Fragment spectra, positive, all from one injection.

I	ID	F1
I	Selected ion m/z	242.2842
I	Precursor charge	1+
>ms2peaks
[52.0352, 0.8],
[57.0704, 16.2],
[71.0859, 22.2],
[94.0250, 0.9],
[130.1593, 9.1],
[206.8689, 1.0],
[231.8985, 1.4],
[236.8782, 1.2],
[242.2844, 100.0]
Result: Assigned ions: 130.1593 C8H20N+, 71.0859 C5H11+, 57.0704 C4H9+. Composition C16H36N+; not identified further. Likely class: Organonitrogen compounds. Confidence 1.00. It comes off at 5.4 min.

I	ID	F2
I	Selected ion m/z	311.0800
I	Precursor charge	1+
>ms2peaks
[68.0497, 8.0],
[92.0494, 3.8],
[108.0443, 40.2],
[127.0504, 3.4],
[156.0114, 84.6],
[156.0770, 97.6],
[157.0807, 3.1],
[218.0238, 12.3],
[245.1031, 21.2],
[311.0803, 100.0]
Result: Peaks explained: 245.1031 C12H13N4O2+, 156.0770 C6H10N3O2+, 156.0114 C6H6NO2S+, 108.0443 C6H6NO+. Neutral formula C12H14N4O4S ([M+H]+); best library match Sulfadimethoxine, SMILES COc1cc(NS(=O)(=O)c2ccc(N)cc2)nc(OC)n1. It comes off at 3.6 min.

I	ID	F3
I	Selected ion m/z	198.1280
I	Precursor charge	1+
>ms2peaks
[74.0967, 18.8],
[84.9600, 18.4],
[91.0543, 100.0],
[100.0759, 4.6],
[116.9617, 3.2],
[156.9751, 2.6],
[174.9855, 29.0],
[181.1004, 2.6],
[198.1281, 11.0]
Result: Composition C14H16N+; not identified further. Confidence 1.00. It comes off at 0.3 min.

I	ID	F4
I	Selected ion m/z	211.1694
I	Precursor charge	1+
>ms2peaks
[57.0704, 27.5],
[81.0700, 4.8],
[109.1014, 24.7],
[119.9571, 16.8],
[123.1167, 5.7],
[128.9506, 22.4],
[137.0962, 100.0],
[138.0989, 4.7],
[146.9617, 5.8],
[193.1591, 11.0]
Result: Fragment formulas: 193.1591 C13H21O+, 137.0962 C9H13O+, 109.1014 C8H13+, 57.0704 C4H9+. Composition C13H23O2+; not identified further. Confidence 0.99. It comes off at 5.3 min.

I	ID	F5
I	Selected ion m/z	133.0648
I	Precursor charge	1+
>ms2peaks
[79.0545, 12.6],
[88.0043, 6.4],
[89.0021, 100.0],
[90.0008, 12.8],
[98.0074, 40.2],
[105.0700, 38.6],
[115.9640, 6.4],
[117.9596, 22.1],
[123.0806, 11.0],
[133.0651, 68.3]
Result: Main product ions: 105.0700 C8H9+, 79.0545 C6H7+. Composition C9H9O+; not identified further. Likely class: Benzene and substituted derivatives. Confidence 1.00. It comes off at 6.3 min.

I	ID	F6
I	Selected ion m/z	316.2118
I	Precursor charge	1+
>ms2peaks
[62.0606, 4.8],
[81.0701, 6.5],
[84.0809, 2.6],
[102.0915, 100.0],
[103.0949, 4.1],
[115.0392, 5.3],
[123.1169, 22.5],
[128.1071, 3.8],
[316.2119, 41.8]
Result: Assigned ions: 123.1169 C9H15+, 115.0392 C5H7O3+, 102.0915 C5H12NO+, 81.0701 C6H9+, 62.0606 C2H8NO+. Ion C16H30NO5+, likely [M+H]+ of C16H29NO5; structure open. Likely class: Fatty Acyls. Confidence 0.91. It comes off at 2.2 min.
Candidates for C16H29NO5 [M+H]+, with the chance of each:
- COC(=O)CCC(=O)OCCN1C(C)(C)CC(O)CC1(C)C: 11%
- CC1(C)CC(OC(=O)CCCC(=O)O)CC(C)(C)N1CCO (in silico): 3%
- COC(=O)CCC(=O)OC1CC(C)(C)N(CCO)C(C)(C)C1 (in silico): 3%
- not listed: 83%

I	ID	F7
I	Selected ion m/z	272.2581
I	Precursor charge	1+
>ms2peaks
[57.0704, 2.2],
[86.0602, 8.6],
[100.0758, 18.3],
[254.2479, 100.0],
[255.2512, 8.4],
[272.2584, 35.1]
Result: Main product ions: 254.2479 C16H32NO+, 100.0758 C5H10NO+, 86.0602 C4H8NO+. Ion C16H34NO2+, likely [M+H]+ of C16H33NO2; structure open. Confidence 0.81. It comes off at 5.1 min.
Candidates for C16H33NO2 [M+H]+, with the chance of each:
- CCCCCCCCCCCCN1CCOC(O)C1 (in silico): 11%
- not listed: 89%

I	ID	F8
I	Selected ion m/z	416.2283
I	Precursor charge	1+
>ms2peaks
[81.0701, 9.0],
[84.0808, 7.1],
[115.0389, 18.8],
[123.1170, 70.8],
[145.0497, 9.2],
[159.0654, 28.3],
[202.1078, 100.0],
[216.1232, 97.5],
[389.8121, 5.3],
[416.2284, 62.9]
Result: Fragments: 216.1232 C10H18NO4+, 202.1078 C9H16NO4+, 159.0654 C7H11O4+, 145.0497 C6H9O4+, 123.1170 C9H15+, 115.0389 C5H7O3+. Ion C20H34NO8+, likely [M+H]+ of C20H33NO8; structure open. Confidence 0.94. It comes off at 2.7 min.

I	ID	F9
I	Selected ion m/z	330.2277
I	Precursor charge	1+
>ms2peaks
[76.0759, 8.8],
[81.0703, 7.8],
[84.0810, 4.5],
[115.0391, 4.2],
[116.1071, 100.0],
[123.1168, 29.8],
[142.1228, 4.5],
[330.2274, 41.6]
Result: Assigned ions: 123.1168 C9H15+, 116.1071 C6H14NO+. Ion C17H32NO5+, likely [M+H]+ of C17H31NO5; structure open. Likely class: Fatty Acyls. Confidence 0.97. It comes off at 2.6 min.
Candidates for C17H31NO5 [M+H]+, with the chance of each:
- COCCN1C(C)(C)CC(OC(=O)CCCC(=O)O)CC1(C)C (in silico): 9%
- COCCN1C(C)(C)CC(OC(=O)CCC(=O)OC)CC1(C)C (in silico): 6%
- not listed: 85%

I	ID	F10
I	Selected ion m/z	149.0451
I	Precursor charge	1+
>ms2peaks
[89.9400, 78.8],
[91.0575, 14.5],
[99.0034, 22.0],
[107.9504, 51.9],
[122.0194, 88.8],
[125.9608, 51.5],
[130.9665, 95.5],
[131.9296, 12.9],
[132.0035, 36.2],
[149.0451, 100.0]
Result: No annotation. It comes off at 3.0 min.

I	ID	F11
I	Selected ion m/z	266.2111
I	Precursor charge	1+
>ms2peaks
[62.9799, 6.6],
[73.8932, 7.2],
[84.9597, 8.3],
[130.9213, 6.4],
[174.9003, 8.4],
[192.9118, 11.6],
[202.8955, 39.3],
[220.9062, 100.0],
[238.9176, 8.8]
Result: Unknown. It comes off at 6.1 min.

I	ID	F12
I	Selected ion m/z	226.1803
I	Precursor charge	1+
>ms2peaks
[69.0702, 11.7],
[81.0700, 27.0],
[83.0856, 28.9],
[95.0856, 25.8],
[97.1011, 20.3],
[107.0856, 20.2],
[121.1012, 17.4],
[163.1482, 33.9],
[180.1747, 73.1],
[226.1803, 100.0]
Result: Main product ions: 180.1747 C12H22N+, 163.1482 C12H19+, 83.0856 C6H11+, 81.0700 C6H9+. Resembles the [M+H-H2O]+ spectrum of FA 13:1;O2 (m/z 227.1642); the precursor differs by +HN -O. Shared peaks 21, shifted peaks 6. That gives C13H24NO2+. The link is tentative. It comes off at 4.3 min.

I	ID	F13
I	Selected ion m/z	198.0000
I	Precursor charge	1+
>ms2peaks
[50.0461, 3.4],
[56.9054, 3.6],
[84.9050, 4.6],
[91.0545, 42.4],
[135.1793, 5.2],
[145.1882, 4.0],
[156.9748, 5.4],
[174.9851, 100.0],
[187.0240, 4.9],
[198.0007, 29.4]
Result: Not annotated. It comes off at 1.8 min.

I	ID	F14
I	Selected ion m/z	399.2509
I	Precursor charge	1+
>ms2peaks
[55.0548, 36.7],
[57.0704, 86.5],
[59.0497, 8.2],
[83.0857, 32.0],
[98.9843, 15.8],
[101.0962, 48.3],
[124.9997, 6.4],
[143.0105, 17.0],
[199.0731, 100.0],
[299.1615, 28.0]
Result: Assigned ions: 199.0731 C6H16O5P+, 57.0704 C4H9+. Best structure, with high confidence: Tri(butoxyethyl)phosphate, CCCCOCCOP(=O)(OCCOCCCC)OCCOCCCC (C18H39O7P, [M+H]+). Confidence 0.97. It comes off at 6.5 min.
Candidates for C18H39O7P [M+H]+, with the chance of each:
- Tri(butoxyethyl)phosphate, CCCCOCCOP(=O)(OCCOCCCC)OCCOCCCC: 97%
- not listed: 3%

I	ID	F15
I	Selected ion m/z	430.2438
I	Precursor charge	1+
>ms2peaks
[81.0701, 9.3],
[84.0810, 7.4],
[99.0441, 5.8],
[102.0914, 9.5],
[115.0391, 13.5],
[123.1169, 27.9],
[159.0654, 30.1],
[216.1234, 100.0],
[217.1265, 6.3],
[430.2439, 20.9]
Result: Main product ions: 216.1234 C10H18NO4+, 159.0654 C7H11O4+. Composition C21H36NO8+; not identified further. Confidence 0.99. It comes off at 3.1 min.

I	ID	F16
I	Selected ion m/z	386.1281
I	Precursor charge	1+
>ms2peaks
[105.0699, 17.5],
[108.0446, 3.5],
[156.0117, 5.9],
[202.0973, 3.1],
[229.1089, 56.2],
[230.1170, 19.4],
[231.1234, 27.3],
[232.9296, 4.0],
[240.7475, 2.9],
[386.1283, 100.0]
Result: Peaks explained: 231.1234 C12H15N4O+, 229.1089 C12H13N4O+. Ion C18H20N5O3S+, likely [M+H]+ of C18H19N5O3S; structure open. Confidence 0.94. It comes off at 5.1 min.

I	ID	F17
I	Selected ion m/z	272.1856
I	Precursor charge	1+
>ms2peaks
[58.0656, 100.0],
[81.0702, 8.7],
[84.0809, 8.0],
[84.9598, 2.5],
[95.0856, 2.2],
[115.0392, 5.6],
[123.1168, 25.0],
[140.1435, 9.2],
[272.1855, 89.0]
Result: Assigned ions: 140.1435 C9H18N+, 123.1168 C9H15+, 81.0702 C6H9+, 58.0656 C3H8N+. Composition C14H26NO4+; not identified further. Confidence 1.00. It comes off at 2.3 min.

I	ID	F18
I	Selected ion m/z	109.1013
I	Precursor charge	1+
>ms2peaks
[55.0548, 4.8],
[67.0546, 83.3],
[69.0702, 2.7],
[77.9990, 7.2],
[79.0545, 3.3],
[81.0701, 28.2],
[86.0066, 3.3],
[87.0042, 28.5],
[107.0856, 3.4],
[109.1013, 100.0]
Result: Main product ions: 81.0701 C6H9+, 67.0546 C5H7+, 55.0548 C4H7+. Composition C8H13+; not identified further. Confidence 1.00. It comes off at 2.8 min.

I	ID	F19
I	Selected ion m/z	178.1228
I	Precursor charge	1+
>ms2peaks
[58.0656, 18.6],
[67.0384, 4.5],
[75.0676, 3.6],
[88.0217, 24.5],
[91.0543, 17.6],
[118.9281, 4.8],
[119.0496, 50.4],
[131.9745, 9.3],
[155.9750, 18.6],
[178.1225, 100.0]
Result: Peaks explained: 119.0496 C8H7O+, 91.0543 C7H7+, 58.0656 C3H8N+. Composition C11H16NO+; not identified further. Confidence 1.00. It comes off at 0.1 min.
Candidates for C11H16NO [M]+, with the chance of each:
- trimethyl(phenacyl)azanium, C[N+](C)(C)CC(=O)c1ccccc1: 23%
- (3-formylphenyl)methyl-trimethylazanium, C[N+](C)(C)Cc1cccc(C=O)c1: 18%
- (2-formylphenyl)methyl-trimethylazanium, C[N+](C)(C)Cc1ccccc1C=O: 17%
- (4-formylphenyl)methyl-trimethylazanium, C[N+](C)(C)Cc1ccc(C=O)cc1: 4%
- not listed: 38%

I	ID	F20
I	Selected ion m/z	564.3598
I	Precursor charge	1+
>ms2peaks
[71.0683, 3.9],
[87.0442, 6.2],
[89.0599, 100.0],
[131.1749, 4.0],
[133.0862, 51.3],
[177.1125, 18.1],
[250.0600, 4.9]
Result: Assigned ions: 177.1125 C8H17O4+, 133.0862 C6H13O3+, 89.0599 C4H9O2+, 87.0442 C4H7O2+. Best structure, with high confidence: dodecaethylene glycol, OCCOCCOCCOCCOCCOCCOCCOCCOCCOCCOCCOCCO (C24H50O13, [M+NH4]+). Likely class: Organooxygen compounds. Confidence 0.96. It comes off at 3.0 min.
Candidates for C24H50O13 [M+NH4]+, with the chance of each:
- dodecaethylene glycol, OCCOCCOCCOCCOCCOCCOCCOCCOCCOCCOCCOCCO: 96%
- not listed: 4%

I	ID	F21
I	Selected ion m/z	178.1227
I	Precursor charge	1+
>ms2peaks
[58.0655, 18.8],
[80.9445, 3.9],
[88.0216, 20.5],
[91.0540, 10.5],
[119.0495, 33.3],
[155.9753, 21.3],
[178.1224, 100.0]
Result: Assigned ions: 119.0495 C8H7O+, 91.0540 C7H7+, 58.0655 C3H8N+. Composition C11H16NO+; not identified further. Confidence 1.00. It comes off at 0.6 min.
Candidates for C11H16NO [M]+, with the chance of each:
- trimethyl(phenacyl)azanium, C[N+](C)(C)CC(=O)c1ccccc1: 23%
- (3-formylphenyl)methyl-trimethylazanium, C[N+](C)(C)Cc1cccc(C=O)c1: 18%
- (2-formylphenyl)methyl-trimethylazanium, C[N+](C)(C)Cc1ccccc1C=O: 17%
- (4-formylphenyl)methyl-trimethylazanium, C[N+](C)(C)Cc1ccc(C=O)cc1: 4%
- not listed: 38%

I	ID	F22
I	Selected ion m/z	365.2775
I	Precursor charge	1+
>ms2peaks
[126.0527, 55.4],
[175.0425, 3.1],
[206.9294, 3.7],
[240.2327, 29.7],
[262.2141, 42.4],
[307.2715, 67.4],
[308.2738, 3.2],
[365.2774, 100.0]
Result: Peaks explained: 307.2715 C17H36N2NaO+, 262.2141 C15H29NNaO+, 240.2327 C15H30NO+, 126.0527 C4H9NNaO2+. Lauramidopropyl betaine, CCCCCCCCCCCC(=O)NCCC[N+](C)(C)CC(=O)[O-] or a close isomer (C19H38N2O3, [M+Na]+). Likely class: Carboxylic acids and derivatives. Confidence 0.94. It comes off at 4.9 min.
Candidates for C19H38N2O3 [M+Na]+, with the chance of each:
- Lauramidopropyl betaine, CCCCCCCCCCCC(=O)NCCC[N+](C)(C)CC(=O)[O-]: 94%
- not listed: 6%

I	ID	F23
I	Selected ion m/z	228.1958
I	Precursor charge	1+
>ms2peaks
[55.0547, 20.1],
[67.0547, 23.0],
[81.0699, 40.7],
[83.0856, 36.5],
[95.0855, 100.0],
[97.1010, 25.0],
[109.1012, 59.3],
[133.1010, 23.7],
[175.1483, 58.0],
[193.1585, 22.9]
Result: Peaks explained: 175.1483 C13H19+, 109.1012 C8H13+, 97.1010 C7H13+, 95.0855 C7H11+, 83.0856 C6H11+, 81.0699 C6H9+. Composition C13H26NO2+; not identified further. Likely class: Fatty Acyls. Confidence 1.00. It comes off at 4.7 min.

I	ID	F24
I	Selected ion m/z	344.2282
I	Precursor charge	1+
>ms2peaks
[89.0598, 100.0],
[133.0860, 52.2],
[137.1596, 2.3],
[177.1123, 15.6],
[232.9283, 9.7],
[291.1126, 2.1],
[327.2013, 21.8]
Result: Peaks explained: 327.2013 C14H31O8+, 177.1123 C8H17O4+, 133.0860 C6H13O3+, 89.0598 C4H9O2+. Best structure, with high confidence: heptaethylene glycol, OCCOCCOCCOCCOCCOCCOCCO (C14H30O8, [M+NH4]+). Confidence 0.95. It comes off at 2.4 min.
Candidates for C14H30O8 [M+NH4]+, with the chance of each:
- heptaethylene glycol, OCCOCCOCCOCCOCCOCCOCCO: 95%
- not listed: 5%

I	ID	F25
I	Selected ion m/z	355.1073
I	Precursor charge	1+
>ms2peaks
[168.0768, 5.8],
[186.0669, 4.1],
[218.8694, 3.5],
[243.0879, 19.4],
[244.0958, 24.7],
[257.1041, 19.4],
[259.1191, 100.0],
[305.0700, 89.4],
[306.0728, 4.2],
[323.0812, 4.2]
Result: Fragments: 305.0700 C13H13N4O3S+, 259.1191 C13H15N4O2+, 257.1041 C13H13N4O2+, 243.0879 C12H11N4O2+. Ion C14H19N4O5S+, likely [M+H]+ of C14H18N4O5S; structure open. Confidence 0.97. It comes off at 4.1 min.

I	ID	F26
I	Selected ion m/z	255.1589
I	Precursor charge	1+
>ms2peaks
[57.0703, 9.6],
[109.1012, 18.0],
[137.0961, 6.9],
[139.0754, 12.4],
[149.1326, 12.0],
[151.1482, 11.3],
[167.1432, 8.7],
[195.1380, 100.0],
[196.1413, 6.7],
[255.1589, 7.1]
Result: Fragment formulas: 195.1380 C12H19O2+, 151.1482 C11H19+, 149.1326 C11H17+, 139.0754 C8H11O2+, 109.1012 C8H13+, 57.0703 C4H9+. Composition C14H23O4+; not identified further. Confidence 0.99. It comes off at 4.8 min.

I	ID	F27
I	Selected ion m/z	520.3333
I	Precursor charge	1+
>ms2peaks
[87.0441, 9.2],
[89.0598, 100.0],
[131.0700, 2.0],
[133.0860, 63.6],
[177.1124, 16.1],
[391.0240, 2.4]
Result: Fragments: 177.1124 C8H17O4+, 133.0860 C6H13O3+, 89.0598 C4H9O2+. C22H46O12, seen as [M+NH4]+. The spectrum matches undecaethylene glycol, OCCOCCOCCOCCOCCOCCOCCOCCOCCOCCOCCO (MSI level 2). No standard was run, so an isomer is possible. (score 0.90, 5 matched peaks). It comes off at 2.9 min.

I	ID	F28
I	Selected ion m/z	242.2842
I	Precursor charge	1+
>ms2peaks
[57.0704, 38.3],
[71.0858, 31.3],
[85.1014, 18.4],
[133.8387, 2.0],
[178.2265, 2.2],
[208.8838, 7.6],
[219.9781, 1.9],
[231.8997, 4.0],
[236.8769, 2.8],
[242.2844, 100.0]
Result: Fragments: 85.1014 C6H13+, 71.0858 C5H11+, 57.0704 C4H9+. Composition C16H36N+; not identified further. Confidence 1.00. It comes off at 6.5 min.

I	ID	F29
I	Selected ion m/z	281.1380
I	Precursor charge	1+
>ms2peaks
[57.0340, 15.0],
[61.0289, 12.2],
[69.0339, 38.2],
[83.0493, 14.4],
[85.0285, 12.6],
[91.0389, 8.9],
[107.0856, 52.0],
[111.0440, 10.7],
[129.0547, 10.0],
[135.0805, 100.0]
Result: Fragments: 135.0805 C9H11O+, 107.0856 C8H11+. Composition C15H21O5+; not identified further. Confidence 1.00. It comes off at 5.5 min.
Candidates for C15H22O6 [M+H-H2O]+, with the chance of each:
- Cc1ccc(C2OC(CO)C(O)C(C(O)CO)O2)cc1C: 27%
- Cc1ccc(C2OCC(O)C(C(O)C(O)CO)O2)cc1C: 9%
- Cc1ccc(C2OCC(O)C(C(O)C(O)CO)O2)c(C)c1: 7%
- not listed: 57%

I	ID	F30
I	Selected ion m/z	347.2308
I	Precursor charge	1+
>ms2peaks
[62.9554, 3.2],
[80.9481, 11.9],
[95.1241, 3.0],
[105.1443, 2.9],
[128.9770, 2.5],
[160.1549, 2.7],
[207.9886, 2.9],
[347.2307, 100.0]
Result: No annotation. It comes off at 4.1 min.

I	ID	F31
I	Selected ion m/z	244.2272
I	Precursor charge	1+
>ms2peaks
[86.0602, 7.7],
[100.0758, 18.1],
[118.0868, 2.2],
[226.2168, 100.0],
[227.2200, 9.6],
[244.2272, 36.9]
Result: Fragments: 226.2168 C14H28NO+, 100.0758 C5H10NO+, 86.0602 C4H8NO+. Ion C14H30NO2+, likely [M+H]+ of C14H29NO2; structure open. Confidence 0.95. It comes off at 4.4 min.

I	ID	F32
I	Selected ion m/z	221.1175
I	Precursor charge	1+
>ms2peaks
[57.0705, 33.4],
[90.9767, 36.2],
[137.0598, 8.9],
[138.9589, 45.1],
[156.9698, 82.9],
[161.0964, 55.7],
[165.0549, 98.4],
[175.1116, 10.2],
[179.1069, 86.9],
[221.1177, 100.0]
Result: Composition C13H17O3+; not identified further. Confidence 0.99. It comes off at 6.4 min.
Candidates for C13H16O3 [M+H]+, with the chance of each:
- 1-(5-Acetyl-2-hydroxyphenyl)-3-methylbutan-1-one, CC(=O)c1ccc(O)c(C(=O)CC(C)C)c1: 11%
- not listed: 89%

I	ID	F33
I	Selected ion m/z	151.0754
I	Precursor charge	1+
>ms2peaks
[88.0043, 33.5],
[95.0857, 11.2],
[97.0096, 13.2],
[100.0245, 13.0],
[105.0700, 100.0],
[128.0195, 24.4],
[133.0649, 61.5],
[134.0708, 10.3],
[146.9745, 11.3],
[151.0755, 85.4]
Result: Fragment formulas: 133.0649 C9H9O+, 105.0700 C8H9+, 95.0857 C7H11+. Ion C9H11O2+, likely [M+H]+ of C9H10O2; structure open. Confidence 0.95. It comes off at 6.1 min.
Candidates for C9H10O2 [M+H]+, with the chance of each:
- Hydrocinnamic acid, O=C(O)CCc1ccccc1: 30%
- CC(=O)c1cc(C)ccc1O: 5%
- not listed: 65%

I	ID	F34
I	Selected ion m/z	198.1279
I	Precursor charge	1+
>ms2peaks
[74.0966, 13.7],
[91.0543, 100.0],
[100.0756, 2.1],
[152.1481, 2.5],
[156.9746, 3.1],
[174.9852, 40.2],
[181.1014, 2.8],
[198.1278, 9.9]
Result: Composition C14H16N+; not identified further. Likely class: Benzene and substituted derivatives. Confidence 1.00. It comes off at 2.2 min.

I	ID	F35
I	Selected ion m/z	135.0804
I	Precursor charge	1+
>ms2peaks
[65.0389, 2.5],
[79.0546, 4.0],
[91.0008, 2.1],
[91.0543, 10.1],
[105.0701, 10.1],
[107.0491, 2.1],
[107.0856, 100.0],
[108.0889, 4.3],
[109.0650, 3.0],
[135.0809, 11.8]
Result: Peaks explained: 107.0856 C8H11+, 105.0701 C8H9+, 91.0543 C7H7+. Composition C9H11O+; not identified further. Likely class: Benzene and substituted derivatives. Confidence 1.00. It comes off at 5.6 min.

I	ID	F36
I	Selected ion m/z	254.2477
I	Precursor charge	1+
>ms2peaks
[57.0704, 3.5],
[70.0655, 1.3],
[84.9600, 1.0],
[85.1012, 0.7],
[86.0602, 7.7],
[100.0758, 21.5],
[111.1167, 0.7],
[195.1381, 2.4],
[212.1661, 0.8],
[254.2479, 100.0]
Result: Fragments: 100.0758 C5H10NO+, 86.0602 C4H8NO+. Composition C16H32NO+; not identified further. Confidence 0.99. It comes off at 5.1 min.

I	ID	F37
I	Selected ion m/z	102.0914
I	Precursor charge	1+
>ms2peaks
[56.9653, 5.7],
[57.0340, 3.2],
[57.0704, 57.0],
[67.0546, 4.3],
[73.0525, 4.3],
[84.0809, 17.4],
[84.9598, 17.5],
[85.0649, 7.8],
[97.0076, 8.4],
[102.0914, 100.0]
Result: Main product ions: 85.0649 C5H9O+, 84.0809 C5H10N+, 67.0546 C5H7+, 57.0704 C4H9+. Composition C5H12NO+; not identified further. Possibly formed in the source. Confidence 1.00. It comes off at 0.8 min.

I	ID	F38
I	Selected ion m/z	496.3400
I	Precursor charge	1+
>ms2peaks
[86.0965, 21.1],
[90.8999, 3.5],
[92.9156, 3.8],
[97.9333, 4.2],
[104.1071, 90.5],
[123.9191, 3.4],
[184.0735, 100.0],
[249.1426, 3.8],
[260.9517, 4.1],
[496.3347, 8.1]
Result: Main product ions: 184.0735 C5H15NO4P+, 104.1071 C5H14NO+. LPC 16:0, C24H50NO7P, [M+H]+; lysophosphatidylcholine by its class-specific fragments. The spectrum gives chain length, not branching or attachment site. It comes off at 6.2 min.

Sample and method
Instrument: Q Exactive
Run details: run type: blank
Study: ABX 3D Mouse Plates 22-28
Tags: 3DMouse
